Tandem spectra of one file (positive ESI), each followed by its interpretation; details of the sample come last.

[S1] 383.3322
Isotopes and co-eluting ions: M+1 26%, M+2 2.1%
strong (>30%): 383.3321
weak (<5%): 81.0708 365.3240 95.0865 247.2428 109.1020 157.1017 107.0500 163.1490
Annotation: Composition C27H43O+; not identified further. Likely class: Steroids and steroid derivatives. Estimated probability 1.00. tR 17.0 min. Collision energy 25.
Assigned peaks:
  81.0708 C6H9+
  95.0865 C7H11+
  107.0500 C7H7O+
  109.1020 C8H13+
  157.1017 C12H13+
  163.1490 C12H19+
  365.3240 C27H41+ (H2O lost)
  383.3321 precursor

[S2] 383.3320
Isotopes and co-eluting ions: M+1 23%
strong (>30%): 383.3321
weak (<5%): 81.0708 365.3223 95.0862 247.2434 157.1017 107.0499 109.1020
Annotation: Composition C27H43O+; not identified further. Likely class: Steroids and steroid derivatives. Estimated probability 1.00. tR 17.3 min. Collision energy 25.
Assigned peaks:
  81.0708 C6H9+
  95.0862 C7H11+
  107.0499 C7H7O+
  109.1020 C8H13+
  157.1017 C12H13+
  247.2434 C18H31+
  365.3223 C27H41+ (H2O lost)
  383.3321 precursor

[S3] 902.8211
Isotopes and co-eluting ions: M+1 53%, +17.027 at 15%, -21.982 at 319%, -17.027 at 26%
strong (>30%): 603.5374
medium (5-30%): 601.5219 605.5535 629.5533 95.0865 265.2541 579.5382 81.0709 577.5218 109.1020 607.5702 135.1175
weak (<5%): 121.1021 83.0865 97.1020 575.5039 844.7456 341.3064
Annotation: Ion C57H108NO6+, likely [M+NH4]+ of C57H104O6; structure open. Likely class: Glycerolipids. Estimated probability 0.97. tR 17.3 min. Collision energy 25.
Assigned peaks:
  81.0709 C6H9+
  83.0865 C6H11+
  95.0865 C7H11+
  97.1020 C7H13+
  109.1020 C8H13+
  121.1021 C9H13+
  135.1175 C10H15+
  265.2541 C18H33O+
  577.5218 C37H69O4+
  579.5382 C37H71O4+
  601.5219 C39H69O4+
  603.5374 C39H71O4+
  605.5535 C39H73O4+
  607.5702 C39H75O4+
  629.5533 C41H73O4+

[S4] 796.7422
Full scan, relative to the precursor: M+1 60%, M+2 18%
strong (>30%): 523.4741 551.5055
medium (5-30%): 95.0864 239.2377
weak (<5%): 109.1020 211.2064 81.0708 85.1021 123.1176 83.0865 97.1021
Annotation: triacylglycerol; TG 46:0; C49H94O6; [M+NH4]+. Sum composition; the individual chains are not resolved. tR 17.2 min. Collision energy 25.
Assigned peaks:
  81.0708 C6H9+
  95.0864 C7H11+
  109.1020 C8H13+
  211.2064 C14H27O+

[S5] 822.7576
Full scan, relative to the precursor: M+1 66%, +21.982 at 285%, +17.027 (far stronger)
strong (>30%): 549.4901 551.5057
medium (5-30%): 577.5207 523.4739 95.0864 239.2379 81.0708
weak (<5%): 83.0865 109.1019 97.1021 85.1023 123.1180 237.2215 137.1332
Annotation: triacylglycerol; TG 48:1; C51H96O6; [M+NH4]+. tR 17.2 min. Collision energy 25.
Assigned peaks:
  81.0708 C6H9+
  83.0865 C6H11+
  85.1023 C6H13+
  95.0864 C7H11+
  97.1021 C7H13+
  109.1019 C8H13+
  239.2379 C16H31O+
  549.4901 C35H65O4+
  551.5057 C35H67O4+

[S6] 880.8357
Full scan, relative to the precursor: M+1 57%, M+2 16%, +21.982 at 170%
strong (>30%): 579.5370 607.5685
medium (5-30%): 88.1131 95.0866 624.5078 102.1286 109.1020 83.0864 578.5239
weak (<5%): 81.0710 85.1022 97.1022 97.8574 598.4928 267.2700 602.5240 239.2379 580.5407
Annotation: Composition C55H110NO6+; not identified further. Likely class: Glycerolipids. Estimated probability 1.00. tR 17.0 min. Collision energy 25.
Assigned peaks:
  81.0710 C6H9+
  83.0864 C6H11+
  85.1022 C6H13+
  95.0866 C7H11+
  97.1022 C7H13+
  109.1020 C8H13+
  267.2700 C18H35O+
  579.5370 C37H71O4+
  607.5685 C39H75O4+

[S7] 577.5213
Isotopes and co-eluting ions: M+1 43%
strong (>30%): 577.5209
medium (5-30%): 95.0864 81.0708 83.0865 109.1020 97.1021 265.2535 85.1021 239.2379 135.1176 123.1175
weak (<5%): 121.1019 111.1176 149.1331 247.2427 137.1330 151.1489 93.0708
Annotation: Composition C37H69O4+; not identified further. Likely class: Glycerolipids. Estimated probability 1.00. tR 17.2 min. Collision energy 25.
Assigned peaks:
  81.0708 C6H9+
  83.0865 C6H11+
  85.1021 C6H13+
  93.0708 C7H9+
  95.0864 C7H11+
  97.1021 C7H13+
  109.1020 C8H13+
  111.1176 C8H15+
  121.1019 C9H13+
  123.1175 C9H15+
  135.1176 C10H15+
  137.1330 C10H17+
  149.1331 C11H17+
  151.1489 C11H19+
  239.2379 C16H31O+
  577.5209 precursor

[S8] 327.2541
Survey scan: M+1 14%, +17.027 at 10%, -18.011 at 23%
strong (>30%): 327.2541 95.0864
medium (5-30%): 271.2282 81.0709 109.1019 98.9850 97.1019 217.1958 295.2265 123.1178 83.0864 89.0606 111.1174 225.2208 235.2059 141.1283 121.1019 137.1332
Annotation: Composition C19H35O4+; not identified further. Estimated probability 0.97. tR 16.9 min. Collision energy 25.
Assigned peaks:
  81.0709 C6H9+
  83.0864 C6H11+
  95.0864 C7H11+
  97.1019 C7H13+
  109.1019 C8H13+
  111.1174 C8H15+
  121.1019 C9H13+
  123.1178 C9H15+
  137.1332 C10H17+
  141.1283 C9H17O+
  271.2282 C16H31O3+ (C3H4O lost)
  327.2541 precursor

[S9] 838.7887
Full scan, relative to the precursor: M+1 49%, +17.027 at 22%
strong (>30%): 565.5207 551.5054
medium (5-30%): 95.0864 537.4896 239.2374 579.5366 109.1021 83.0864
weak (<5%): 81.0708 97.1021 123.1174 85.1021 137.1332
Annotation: triacylglycerol; TG 49:0; C52H100O6; [M+NH4]+. tR 17.2 min. Collision energy 25.
Assigned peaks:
  81.0708 C6H9+
  83.0864 C6H11+
  95.0864 C7H11+
  97.1021 C7H13+
  109.1021 C8H13+
  123.1174 C9H15+

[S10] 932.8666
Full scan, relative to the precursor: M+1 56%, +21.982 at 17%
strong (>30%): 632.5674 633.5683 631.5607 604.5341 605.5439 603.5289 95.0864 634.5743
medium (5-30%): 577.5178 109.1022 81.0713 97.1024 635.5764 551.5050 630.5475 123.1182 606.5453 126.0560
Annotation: Composition C59H114NO6+; not identified further. Likely class: Glycerolipids. Estimated probability 0.96. tR 17.1 min. Collision energy 25.
Assigned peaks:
  81.0713 C6H9+
  95.0864 C7H11+
  97.1024 C7H13+
  109.1022 C8H13+
  123.1182 C9H15+
  603.5289 C38H69NO4+•
  604.5341 C38H70NO4+
  605.5439 C38H71NO4+•
  631.5607 C40H73NO4+•
  632.5674 C40H74NO4+

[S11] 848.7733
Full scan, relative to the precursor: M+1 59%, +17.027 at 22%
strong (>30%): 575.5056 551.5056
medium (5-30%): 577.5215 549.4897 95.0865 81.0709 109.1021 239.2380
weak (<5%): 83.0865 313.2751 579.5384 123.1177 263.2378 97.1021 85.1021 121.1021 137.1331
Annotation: triacylglycerol; TG 50:2; C53H98O6; [M+NH4]+. tR 17.0 min. Collision energy 25.
Assigned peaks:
  81.0709 C6H9+
  83.0865 C6H11+
  95.0865 C7H11+
  109.1021 C8H13+
  123.1177 C9H15+
  239.2380 C16H31O+
  313.2751 C19H37O3+
  551.5056 C35H67O4+
  577.5215 C37H69O4+
  579.5384 C37H71O4+

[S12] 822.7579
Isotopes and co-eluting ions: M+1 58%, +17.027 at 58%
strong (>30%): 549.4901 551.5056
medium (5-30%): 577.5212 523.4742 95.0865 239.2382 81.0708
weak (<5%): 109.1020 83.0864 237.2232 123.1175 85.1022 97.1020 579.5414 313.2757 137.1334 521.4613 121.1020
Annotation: [M+NH4]+ of TG 48:1, C51H96O6 (rule-based lipid annotation). tR 17.0 min. Collision energy 25.
Assigned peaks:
  81.0708 C6H9+
  83.0864 C6H11+
  95.0865 C7H11+
  109.1020 C8H13+
  239.2382 C16H31O+
  523.4742 C33H63O4+
  549.4901 C35H65O4+
  551.5056 C35H67O4+

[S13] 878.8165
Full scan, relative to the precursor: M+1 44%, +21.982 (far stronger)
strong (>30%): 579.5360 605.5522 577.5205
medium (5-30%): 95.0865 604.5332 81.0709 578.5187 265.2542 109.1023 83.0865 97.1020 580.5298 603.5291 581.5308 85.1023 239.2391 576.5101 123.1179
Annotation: triacylglycerol; TG 52:1; C55H104O6; [M+NH4]+. tR 16.9 min. Collision energy 25.
Assigned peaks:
  81.0709 C6H9+
  83.0865 C6H11+
  85.1023 C6H13+
  95.0865 C7H11+
  97.1020 C7H13+
  109.1023 C8H13+
  123.1179 C9H15+
  239.2391 C16H31O+
  265.2542 C18H33O+
  578.5187 C36H68NO4+

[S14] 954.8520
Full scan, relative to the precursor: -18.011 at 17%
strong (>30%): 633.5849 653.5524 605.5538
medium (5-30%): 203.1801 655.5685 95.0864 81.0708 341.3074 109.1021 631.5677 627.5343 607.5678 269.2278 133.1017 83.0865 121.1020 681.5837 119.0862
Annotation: Level 3: TG 58:5 | C61H108O6 | [M+NH4]+. tR 17.3 min. Collision energy 25.
Assigned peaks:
  81.0708 C6H9+
  83.0865 C6H11+
  95.0864 C7H11+
  109.1021 C8H13+
  119.0862 C9H11+
  121.1020 C9H13+
  133.1017 C10H13+
  269.2278 C20H29+
  341.3074 C21H41O3+
  605.5538 C39H73O4+
  633.5849 C41H77O4+

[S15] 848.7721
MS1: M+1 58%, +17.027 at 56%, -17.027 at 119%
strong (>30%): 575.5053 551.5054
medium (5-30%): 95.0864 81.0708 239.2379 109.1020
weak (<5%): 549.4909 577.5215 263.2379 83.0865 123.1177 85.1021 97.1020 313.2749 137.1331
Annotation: [M+NH4]+ of TG 50:2, C53H98O6 (rule-based lipid annotation). tR 17.1 min. Collision energy 25.
Assigned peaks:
  81.0708 C6H9+
  83.0865 C6H11+
  95.0864 C7H11+
  109.1020 C8H13+
  239.2379 C16H31O+
  549.4909 C35H65O4+
  577.5215 C37H69O4+

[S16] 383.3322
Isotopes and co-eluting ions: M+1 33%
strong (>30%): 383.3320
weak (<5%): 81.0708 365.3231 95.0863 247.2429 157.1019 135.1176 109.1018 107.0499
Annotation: Composition C27H43O+; not identified further. Likely class: Steroids and steroid derivatives. Estimated probability 1.00. tR 16.9 min. Collision energy 25.
Assigned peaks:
  81.0708 C6H9+
  95.0863 C7H11+
  107.0499 C7H7O+
  109.1018 C8H13+
  135.1176 C10H15+
  157.1019 C12H13+
  365.3231 C27H41+ (H2O lost)
  383.3320 precursor

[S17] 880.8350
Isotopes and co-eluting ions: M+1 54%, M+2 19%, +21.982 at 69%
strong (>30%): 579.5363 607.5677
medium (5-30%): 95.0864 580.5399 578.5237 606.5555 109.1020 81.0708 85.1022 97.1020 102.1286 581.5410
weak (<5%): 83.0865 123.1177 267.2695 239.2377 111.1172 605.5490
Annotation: triacylglycerol; TG 52:0; C55H106O6; [M+NH4]+. tR 17.2 min. Collision energy 25.
Assigned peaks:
  81.0708 C6H9+
  83.0865 C6H11+
  85.1022 C6H13+
  95.0864 C7H11+
  97.1020 C7H13+
  102.1286 C6H16N+
  109.1020 C8H13+
  123.1177 C9H15+
  267.2695 C18H35O+

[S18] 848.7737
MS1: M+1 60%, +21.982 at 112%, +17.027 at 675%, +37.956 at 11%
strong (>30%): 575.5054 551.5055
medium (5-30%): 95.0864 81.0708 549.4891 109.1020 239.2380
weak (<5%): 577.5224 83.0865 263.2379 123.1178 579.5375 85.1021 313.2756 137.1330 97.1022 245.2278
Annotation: triacylglycerol; TG 50:2; C53H98O6; [M+NH4]+. tR 17.2 min. Collision energy 25.
Assigned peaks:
  81.0708 C6H9+
  83.0865 C6H11+
  95.0864 C7H11+
  109.1020 C8H13+
  239.2380 C16H31O+
  577.5224 C37H69O4+

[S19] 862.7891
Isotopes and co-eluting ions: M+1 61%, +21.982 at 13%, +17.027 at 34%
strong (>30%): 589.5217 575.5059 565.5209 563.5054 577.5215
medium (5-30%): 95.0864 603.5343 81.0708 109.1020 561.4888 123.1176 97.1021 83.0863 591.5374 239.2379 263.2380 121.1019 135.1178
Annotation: Lipid: TG 51:2 (C54H100O6, [M+NH4]+). tR 17.0 min. Collision energy 25.
Assigned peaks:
  81.0708 C6H9+
  83.0863 C6H11+
  95.0864 C7H11+
  97.1021 C7H13+
  109.1020 C8H13+
  121.1019 C9H13+
  123.1176 C9H15+
  135.1178 C10H15+
  239.2379 C16H31O+
  263.2380 C18H31O+
  575.5059 C37H67O4+
  577.5215 C37H69O4+
  589.5217 C38H69O4+
  591.5374 C38H71O4+

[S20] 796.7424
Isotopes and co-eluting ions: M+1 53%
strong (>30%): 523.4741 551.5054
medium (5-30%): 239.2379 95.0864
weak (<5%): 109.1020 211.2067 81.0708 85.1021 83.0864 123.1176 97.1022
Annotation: Lipid: TG 46:0 (C49H94O6, [M+NH4]+). tR 17.0 min. Collision energy 25.
Assigned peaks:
  95.0864 C7H11+
  109.1020 C8H13+
  211.2067 C14H27O+
  239.2379 C16H31O+

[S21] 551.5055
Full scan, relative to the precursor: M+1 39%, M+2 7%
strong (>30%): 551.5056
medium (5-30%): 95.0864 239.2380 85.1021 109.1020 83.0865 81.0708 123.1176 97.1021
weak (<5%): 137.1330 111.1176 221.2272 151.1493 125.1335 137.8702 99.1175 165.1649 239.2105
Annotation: Composition C35H67O4+; not identified further. Likely class: Glycerolipids. Estimated probability 1.00. tR 17.2 min. Collision energy 25.
Assigned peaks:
  81.0708 C6H9+
  83.0865 C6H11+
  85.1021 C6H13+
  95.0864 C7H11+
  97.1021 C7H13+
  99.1175 C7H15+
  109.1020 C8H13+
  111.1176 C8H15+
  123.1176 C9H15+
  125.1335 C9H17+
  137.1330 C10H17+
  151.1493 C11H19+
  165.1649 C12H21+
  221.2272 C16H29+
  239.2380 C16H31O+
  551.5056 precursor

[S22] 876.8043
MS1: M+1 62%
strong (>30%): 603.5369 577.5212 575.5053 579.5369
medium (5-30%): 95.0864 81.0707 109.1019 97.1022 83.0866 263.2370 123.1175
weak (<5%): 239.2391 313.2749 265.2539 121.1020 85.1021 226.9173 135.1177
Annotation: [M+NH4]+ of TG 52:2, C55H102O6 (rule-based lipid annotation). tR 17.2 min. Collision energy 25.
Assigned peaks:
  81.0707 C6H9+
  83.0866 C6H11+
  95.0864 C7H11+
  97.1022 C7H13+
  109.1019 C8H13+
  123.1175 C9H15+
  239.2391 C16H31O+

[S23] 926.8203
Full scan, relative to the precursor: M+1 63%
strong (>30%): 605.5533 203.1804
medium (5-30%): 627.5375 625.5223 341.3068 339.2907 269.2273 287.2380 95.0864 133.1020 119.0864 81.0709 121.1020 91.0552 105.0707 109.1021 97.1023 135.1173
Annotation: triacylglycerol; TG 56:5; C59H104O6; [M+NH4]+. tR 17.1 min. Collision energy 25.
Assigned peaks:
  81.0709 C6H9+
  91.0552 C7H7+
  95.0864 C7H11+
  97.1023 C7H13+
  105.0707 C8H9+
  109.1021 C8H13+
  119.0864 C9H11+
  121.1020 C9H13+
  133.1020 C10H13+
  135.1173 C10H15+
  203.1804 C15H23+
  341.3068 C21H41O3+
  605.5533 C39H73O4+
  625.5223 C41H69O4+
  627.5375 C41H71O4+

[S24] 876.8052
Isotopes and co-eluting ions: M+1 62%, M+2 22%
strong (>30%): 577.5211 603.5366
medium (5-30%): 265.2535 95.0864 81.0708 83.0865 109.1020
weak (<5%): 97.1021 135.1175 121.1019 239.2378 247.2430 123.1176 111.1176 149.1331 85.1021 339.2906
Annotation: Level 3: TG 52:2 | C55H102O6 | [M+NH4]+. tR 17.1 min. Collision energy 25.
Assigned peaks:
  81.0708 C6H9+
  83.0865 C6H11+
  95.0864 C7H11+
  97.1021 C7H13+
  109.1020 C8H13+
  121.1019 C9H13+
  135.1175 C10H15+

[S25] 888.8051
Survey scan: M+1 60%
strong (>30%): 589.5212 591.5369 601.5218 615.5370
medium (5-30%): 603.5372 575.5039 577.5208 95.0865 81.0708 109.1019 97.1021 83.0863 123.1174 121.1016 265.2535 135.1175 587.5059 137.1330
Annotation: Level 3: TG 53:3 | C56H102O6 | [M+NH4]+. tR 17.0 min. Collision energy 25.
Assigned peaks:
  81.0708 C6H9+
  83.0863 C6H11+
  95.0865 C7H11+
  97.1021 C7H13+
  109.1019 C8H13+
  121.1016 C9H13+
  123.1174 C9H15+
  135.1175 C10H15+
  137.1330 C10H17+
  587.5059 C38H67O4+
  601.5218 C39H69O4+
  603.5372 C39H71O4+

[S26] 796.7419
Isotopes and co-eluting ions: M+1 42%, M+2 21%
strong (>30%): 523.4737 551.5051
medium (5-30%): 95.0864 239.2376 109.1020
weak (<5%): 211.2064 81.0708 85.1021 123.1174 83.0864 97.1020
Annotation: Level 3: TG 46:0 | C49H94O6 | [M+NH4]+. tR 17.1 min. Collision energy 25.
Assigned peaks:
  81.0708 C6H9+
  85.1021 C6H13+
  95.0864 C7H11+
  109.1020 C8H13+
  211.2064 C14H27O+

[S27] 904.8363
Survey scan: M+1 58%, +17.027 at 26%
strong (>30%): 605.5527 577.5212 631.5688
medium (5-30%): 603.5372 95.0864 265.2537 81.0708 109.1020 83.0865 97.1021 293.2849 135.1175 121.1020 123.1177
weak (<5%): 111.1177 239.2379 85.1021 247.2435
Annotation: Lipid: TG 54:2 (C57H106O6, [M+NH4]+). tR 17.3 min. Collision energy 25.
Assigned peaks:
  81.0708 C6H9+
  83.0865 C6H11+
  95.0864 C7H11+
  97.1021 C7H13+
  109.1020 C8H13+
  111.1177 C8H15+
  121.1020 C9H13+
  123.1177 C9H15+
  135.1175 C10H15+
  239.2379 C16H31O+
  265.2537 C18H33O+
  603.5372 C39H71O4+
  605.5527 C39H73O4+
  631.5688 C41H75O4+

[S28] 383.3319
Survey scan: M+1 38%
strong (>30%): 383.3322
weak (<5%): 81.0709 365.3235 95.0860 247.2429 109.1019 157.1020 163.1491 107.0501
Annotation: Composition C27H43O+; not identified further. Likely class: Steroids and steroid derivatives. Estimated probability 1.00. tR 17.1 min. Collision energy 25.
Assigned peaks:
  81.0709 C6H9+
  95.0860 C7H11+
  107.0501 C7H7O+
  109.1019 C8H13+
  157.1020 C12H13+
  163.1491 C12H19+
  365.3235 C27H41+ (H2O lost)
  383.3322 precursor

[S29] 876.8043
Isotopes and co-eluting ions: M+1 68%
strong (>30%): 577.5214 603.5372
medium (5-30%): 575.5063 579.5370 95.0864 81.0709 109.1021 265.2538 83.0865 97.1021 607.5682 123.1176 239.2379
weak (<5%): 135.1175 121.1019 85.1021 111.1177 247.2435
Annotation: [M+NH4]+ of TG 52:2, C55H102O6 (rule-based lipid annotation). Sum composition; the individual chains are not resolved. tR 17.3 min. Collision energy 25.
Assigned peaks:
  81.0709 C6H9+
  83.0865 C6H11+
  95.0864 C7H11+
  97.1021 C7H13+
  109.1021 C8H13+
  123.1176 C9H15+
  135.1175 C10H15+
  239.2379 C16H31O+
  265.2538 C18H33O+
  575.5063 C37H67O4+
  577.5214 C37H69O4+
  579.5370 C37H71O4+
  603.5372 C39H71O4+

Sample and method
Species: Mus musculus
Mass spectrometer: Thermo Q Exactive Plus Orbitrap
Genotype: wild type
Method: positive mode, reversed phase C18
Time: 16 weeks
Material: liver
Treatment: high-fat diet
Sample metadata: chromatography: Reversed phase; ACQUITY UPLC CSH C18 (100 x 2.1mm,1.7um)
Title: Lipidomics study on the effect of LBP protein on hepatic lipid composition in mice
